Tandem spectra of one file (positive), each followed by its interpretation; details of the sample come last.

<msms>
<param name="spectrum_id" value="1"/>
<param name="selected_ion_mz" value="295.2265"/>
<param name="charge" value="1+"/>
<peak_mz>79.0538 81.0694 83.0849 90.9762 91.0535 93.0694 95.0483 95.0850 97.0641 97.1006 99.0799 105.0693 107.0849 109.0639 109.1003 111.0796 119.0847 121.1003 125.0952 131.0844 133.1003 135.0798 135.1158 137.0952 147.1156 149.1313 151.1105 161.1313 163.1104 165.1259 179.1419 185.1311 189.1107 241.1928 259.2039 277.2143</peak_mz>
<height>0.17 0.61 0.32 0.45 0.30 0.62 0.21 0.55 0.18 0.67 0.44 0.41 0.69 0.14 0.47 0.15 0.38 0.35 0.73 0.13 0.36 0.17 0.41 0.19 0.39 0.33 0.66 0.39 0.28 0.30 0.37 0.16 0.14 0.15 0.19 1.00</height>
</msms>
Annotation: Composition C18H31O3+; not identified further. It comes off at 8.7 min. Energy setting: 27.
Peaks:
  79.0538 C6H7+
  81.0694 C6H9+
  83.0849 C6H11+
  91.0535 C7H7+
  93.0694 C7H9+
  95.0483 C6H7O+
  95.0850 C7H11+
  97.0641 C6H9O+
  97.1006 C7H13+
  99.0799 C6H11O+
  105.0693 C8H9+
  107.0849 C8H11+
  109.0639 C7H9O+
  109.1003 C8H13+
  111.0796 C7H11O+
  119.0847 C9H11+
  121.1003 C9H13+
  125.0952 C8H13O+
  131.0844 C10H11+
  133.1003 C10H13+
  135.0798 C9H11O+
  135.1158 C10H15+
  137.0952 C9H13O+
  147.1156 C11H15+
  149.1313 C11H17+
  151.1105 C10H15O+
  161.1313 C12H17+
  163.1104 C11H15O+
  165.1259 C11H17O+
  179.1419 C12H19O+
  241.1928 C18H25+
  259.2039 C18H27O+
  277.2143 C18H29O2+

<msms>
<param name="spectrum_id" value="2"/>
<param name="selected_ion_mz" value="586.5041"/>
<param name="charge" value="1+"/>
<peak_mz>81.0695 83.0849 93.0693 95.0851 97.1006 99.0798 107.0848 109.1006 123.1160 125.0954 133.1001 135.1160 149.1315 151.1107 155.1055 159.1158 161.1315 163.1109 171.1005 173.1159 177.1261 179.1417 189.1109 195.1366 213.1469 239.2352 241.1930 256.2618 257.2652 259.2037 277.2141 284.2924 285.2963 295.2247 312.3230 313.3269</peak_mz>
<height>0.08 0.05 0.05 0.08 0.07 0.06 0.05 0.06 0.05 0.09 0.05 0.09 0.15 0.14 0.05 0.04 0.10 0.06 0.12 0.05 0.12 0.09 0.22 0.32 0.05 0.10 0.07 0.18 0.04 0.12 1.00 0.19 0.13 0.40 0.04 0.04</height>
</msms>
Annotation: C34H68NO6+; most likely C34H64O6 as [M+NH4]+. No structure assigned. Class: Fatty Acyls. It comes off at 8.7 min. Energy setting: 27.
Peaks:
  81.0695 C6H9+
  83.0849 C6H11+
  93.0693 C7H9+
  95.0851 C7H11+
  97.1006 C7H13+
  99.0798 C6H11O+
  107.0848 C8H11+
  109.1006 C8H13+
  123.1160 C9H15+
  125.0954 C8H13O+
  133.1001 C10H13+
  135.1160 C10H15+
  149.1315 C11H17+
  151.1107 C10H15O+
  155.1055 C9H15O2+
  159.1158 C12H15+
  161.1315 C12H17+
  163.1109 C11H15O+
  171.1005 C9H15O3+
  173.1159 C9H17O3+
  177.1261 C12H17O+
  179.1417 C12H19O+
  189.1109 C9H17O4+
  195.1366 C12H19O2+
  213.1469 C12H21O3+
  239.2352 C16H31O+
  241.1930 C18H25+
  256.2618 C16H34NO+
  259.2037 C18H27O+
  277.2141 C18H29O2+
  284.2924 C18H38NO+
  295.2247 C18H31O3+
  312.3230 C20H42NO+

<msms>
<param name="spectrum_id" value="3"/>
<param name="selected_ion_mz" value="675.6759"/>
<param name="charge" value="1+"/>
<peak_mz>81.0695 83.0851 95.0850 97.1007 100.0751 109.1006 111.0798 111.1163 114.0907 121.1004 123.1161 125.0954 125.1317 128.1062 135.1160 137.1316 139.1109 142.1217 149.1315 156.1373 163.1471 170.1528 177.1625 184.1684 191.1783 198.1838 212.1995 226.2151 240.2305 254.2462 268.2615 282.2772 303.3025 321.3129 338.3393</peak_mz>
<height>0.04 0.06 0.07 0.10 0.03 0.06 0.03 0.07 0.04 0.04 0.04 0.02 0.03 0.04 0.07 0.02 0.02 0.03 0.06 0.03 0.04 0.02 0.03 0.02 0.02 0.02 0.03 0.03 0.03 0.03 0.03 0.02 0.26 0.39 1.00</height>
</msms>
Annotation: Composition C44H87N2O2+; not identified further. It comes off at 8.7 min. Energy setting: 27.
Peaks:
  81.0695 C6H9+
  83.0851 C6H11+
  95.0850 C7H11+
  97.1007 C7H13+
  109.1006 C8H13+
  111.1163 C8H15+
  114.0907 C6H12NO+
  121.1004 C9H13+
  123.1161 C9H15+
  135.1160 C10H15+
  149.1315 C11H17+
  163.1471 C12H19+
  303.3025 C22H39+
  321.3129 C22H41O+
  338.3393 C22H44NO+

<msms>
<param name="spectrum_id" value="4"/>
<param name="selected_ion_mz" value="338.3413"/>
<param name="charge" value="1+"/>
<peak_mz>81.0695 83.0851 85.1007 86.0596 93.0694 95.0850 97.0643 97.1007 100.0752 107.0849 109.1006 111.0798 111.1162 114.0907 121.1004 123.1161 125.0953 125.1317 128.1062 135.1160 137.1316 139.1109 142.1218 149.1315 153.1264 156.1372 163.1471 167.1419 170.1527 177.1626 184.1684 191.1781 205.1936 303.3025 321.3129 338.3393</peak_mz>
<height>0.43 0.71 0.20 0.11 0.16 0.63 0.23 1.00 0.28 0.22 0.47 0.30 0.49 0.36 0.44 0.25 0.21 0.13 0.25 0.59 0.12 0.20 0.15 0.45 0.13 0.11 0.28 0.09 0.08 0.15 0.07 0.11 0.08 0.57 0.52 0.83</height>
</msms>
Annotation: Composition C22H44NO+; not identified further. Class: Fatty Acyls. Possibly formed in the source. It comes off at 8.7 min. Energy setting: 27.
Peaks:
  81.0695 C6H9+
  83.0851 C6H11+
  85.1007 C6H13+
  86.0596 C4H8NO+
  93.0694 C7H9+
  95.0850 C7H11+
  97.0643 C6H9O+
  97.1007 C7H13+
  100.0752 C5H10NO+
  107.0849 C8H11+
  109.1006 C8H13+
  111.0798 C7H11O+
  111.1162 C8H15+
  114.0907 C6H12NO+
  121.1004 C9H13+
  123.1161 C9H15+
  125.0953 C8H13O+
  125.1317 C9H17+
  128.1062 C7H14NO+
  135.1160 C10H15+
  137.1316 C10H17+
  139.1109 C9H15O+
  142.1218 C8H16NO+
  149.1315 C11H17+
  153.1264 C10H17O+
  156.1372 C9H18NO+
  163.1471 C12H19+
  167.1419 C11H19O+
  170.1527 C10H20NO+
  177.1626 C13H21+
  184.1684 C11H22NO+
  303.3025 C22H39+
  321.3129 C22H41O+
  338.3393 C22H44NO+ precursor

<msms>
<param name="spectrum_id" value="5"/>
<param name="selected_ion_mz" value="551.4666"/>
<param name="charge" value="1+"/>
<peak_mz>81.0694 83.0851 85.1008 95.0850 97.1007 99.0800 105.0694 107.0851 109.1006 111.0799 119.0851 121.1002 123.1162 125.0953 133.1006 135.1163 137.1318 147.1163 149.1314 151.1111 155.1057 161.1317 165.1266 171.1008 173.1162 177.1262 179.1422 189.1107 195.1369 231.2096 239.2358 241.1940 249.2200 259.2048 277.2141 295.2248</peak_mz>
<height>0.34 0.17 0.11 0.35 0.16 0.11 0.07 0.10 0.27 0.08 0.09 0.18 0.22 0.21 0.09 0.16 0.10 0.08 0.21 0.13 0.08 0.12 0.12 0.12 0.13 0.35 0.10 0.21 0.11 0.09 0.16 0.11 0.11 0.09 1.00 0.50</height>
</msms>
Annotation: Tentative composition C34H63O5+. It comes off at 8.7 min. Energy setting: 27.
Peaks:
  81.0694 C6H9+
  83.0851 C6H11+
  85.1008 C6H13+
  95.0850 C7H11+
  97.1007 C7H13+
  99.0800 C6H11O+
  105.0694 C8H9+
  107.0851 C8H11+
  109.1006 C8H13+
  111.0799 C7H11O+
  119.0851 C9H11+
  121.1002 C9H13+
  123.1162 C9H15+
  125.0953 C8H13O+
  133.1006 C10H13+
  135.1163 C10H15+
  137.1318 C10H17+
  147.1163 C11H15+
  149.1314 C11H17+
  151.1111 C10H15O+
  155.1057 C9H15O2+
  161.1317 C12H17+
  165.1266 C11H17O+
  171.1008 C9H15O3+
  173.1162 C9H17O3+
  177.1262 C12H17O+
  179.1422 C12H19O+
  189.1107 C9H17O4+
  195.1369 C12H19O2+
  231.2096 C17H27+
  239.2358 C16H31O+
  241.1940 C18H25+
  249.2200 C17H29O+
  259.2048 C18H27O+
  277.2141 C18H29O2+
  295.2248 C18H31O3+

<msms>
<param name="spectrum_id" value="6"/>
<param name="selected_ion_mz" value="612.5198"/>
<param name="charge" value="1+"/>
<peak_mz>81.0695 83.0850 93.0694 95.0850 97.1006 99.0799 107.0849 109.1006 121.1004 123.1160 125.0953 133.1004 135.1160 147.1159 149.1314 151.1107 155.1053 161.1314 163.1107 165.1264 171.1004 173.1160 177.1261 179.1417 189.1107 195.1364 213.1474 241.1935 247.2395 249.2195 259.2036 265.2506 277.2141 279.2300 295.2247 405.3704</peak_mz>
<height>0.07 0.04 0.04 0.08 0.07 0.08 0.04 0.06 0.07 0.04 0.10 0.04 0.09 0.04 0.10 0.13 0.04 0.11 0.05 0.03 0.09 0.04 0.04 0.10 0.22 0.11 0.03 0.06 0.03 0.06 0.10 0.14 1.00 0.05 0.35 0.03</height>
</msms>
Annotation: C36H70NO6+; most likely C36H66O6 as [M+NH4]+. No structure assigned. It comes off at 8.8 min. Energy setting: 27.
Peaks:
  81.0695 C6H9+
  95.0850 C7H11+
  97.1006 C7H13+
  99.0799 C6H11O+
  109.1006 C8H13+
  121.1004 C9H13+
  125.0953 C8H13O+
  135.1160 C10H15+
  149.1314 C11H17+
  151.1107 C10H15O+
  155.1053 C9H15O2+
  161.1314 C12H17+
  163.1107 C11H15O+
  171.1004 C9H15O3+
  173.1160 C9H17O3+
  177.1261 C12H17O+
  179.1417 C12H19O+
  189.1107 C9H17O4+
  195.1364 C12H19O2+
  241.1935 C18H25+
  249.2195 C17H29O+
  259.2036 C18H27O+
  265.2506 C18H33O+
  277.2141 C18H29O2+
  279.2300 C18H31O2+
  295.2247 C18H31O3+

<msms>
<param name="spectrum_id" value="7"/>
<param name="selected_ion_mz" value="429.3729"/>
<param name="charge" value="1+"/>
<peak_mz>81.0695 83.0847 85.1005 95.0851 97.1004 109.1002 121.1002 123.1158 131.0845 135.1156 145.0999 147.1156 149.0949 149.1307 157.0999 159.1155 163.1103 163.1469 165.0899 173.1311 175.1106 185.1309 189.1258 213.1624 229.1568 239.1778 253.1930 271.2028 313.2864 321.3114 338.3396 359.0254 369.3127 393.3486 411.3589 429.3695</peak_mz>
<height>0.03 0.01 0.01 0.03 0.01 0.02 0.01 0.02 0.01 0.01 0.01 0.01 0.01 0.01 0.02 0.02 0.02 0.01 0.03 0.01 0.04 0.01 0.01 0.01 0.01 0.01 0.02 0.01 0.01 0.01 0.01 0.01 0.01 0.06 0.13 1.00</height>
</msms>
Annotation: Composition C29H49O2+; not identified further. Class: Steroids and steroid derivatives. It comes off at 8.8 min. Energy setting: 27.
Peaks:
  81.0695 C6H9+
  83.0847 C6H11+
  85.1005 C6H13+
  95.0851 C7H11+
  97.1004 C7H13+
  109.1002 C8H13+
  121.1002 C9H13+
  123.1158 C9H15+
  131.0845 C10H11+
  135.1156 C10H15+
  145.0999 C11H13+
  147.1156 C11H15+
  149.0949 C10H13O+
  149.1307 C11H17+
  157.0999 C12H13+
  159.1155 C12H15+
  163.1103 C11H15O+
  163.1469 C12H19+
  165.0899 C10H13O2+
  173.1311 C13H17+
  175.1106 C12H15O+
  185.1309 C14H17+
  189.1258 C13H17O+
  213.1624 C16H21+
  229.1568 C16H21O+
  313.2864 C23H37+
  369.3127 C26H41O+
  393.3486 C29H45+
  411.3589 C29H47O+
  429.3695 C29H49O2+ precursor

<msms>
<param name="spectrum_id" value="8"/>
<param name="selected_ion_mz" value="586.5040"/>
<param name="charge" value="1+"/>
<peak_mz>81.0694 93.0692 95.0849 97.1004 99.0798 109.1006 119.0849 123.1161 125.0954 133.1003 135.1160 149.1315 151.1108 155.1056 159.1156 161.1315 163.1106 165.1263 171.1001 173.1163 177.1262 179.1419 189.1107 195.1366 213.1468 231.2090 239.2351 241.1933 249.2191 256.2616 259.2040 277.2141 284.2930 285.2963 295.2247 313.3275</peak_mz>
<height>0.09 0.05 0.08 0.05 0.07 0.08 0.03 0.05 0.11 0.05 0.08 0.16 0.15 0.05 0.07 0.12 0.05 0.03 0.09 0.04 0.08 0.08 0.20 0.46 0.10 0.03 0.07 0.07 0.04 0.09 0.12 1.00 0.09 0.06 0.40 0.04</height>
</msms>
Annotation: C34H68NO6+; most likely C34H64O6 as [M+NH4]+. No structure assigned. It comes off at 8.8 min. Energy setting: 27.
Peaks:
  81.0694 C6H9+
  93.0692 C7H9+
  95.0849 C7H11+
  97.1004 C7H13+
  99.0798 C6H11O+
  109.1006 C8H13+
  123.1161 C9H15+
  125.0954 C8H13O+
  133.1003 C10H13+
  135.1160 C10H15+
  149.1315 C11H17+
  151.1108 C10H15O+
  155.1056 C9H15O2+
  159.1156 C12H15+
  161.1315 C12H17+
  163.1106 C11H15O+
  171.1001 C9H15O3+
  177.1262 C12H17O+
  179.1419 C12H19O+
  189.1107 C9H17O4+
  195.1366 C12H19O2+
  213.1468 C12H21O3+
  239.2351 C16H31O+
  241.1933 C18H25+
  249.2191 C17H29O+
  256.2616 C16H34NO+
  259.2040 C18H27O+
  277.2141 C18H29O2+
  284.2930 C18H38NO+
  295.2247 C18H31O3+

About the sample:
Source: Helicoverpa armigera
Acquired on: Thermo Fusion Tribrid Orbitrap
Study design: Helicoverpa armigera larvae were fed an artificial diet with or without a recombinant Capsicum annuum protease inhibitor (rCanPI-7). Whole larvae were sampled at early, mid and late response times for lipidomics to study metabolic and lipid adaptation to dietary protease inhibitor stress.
Sample: medium: artificial diet; method: positive mode; material: whole larvae; treatment: artificial diet (control); time: late response (48 h)
Dataset: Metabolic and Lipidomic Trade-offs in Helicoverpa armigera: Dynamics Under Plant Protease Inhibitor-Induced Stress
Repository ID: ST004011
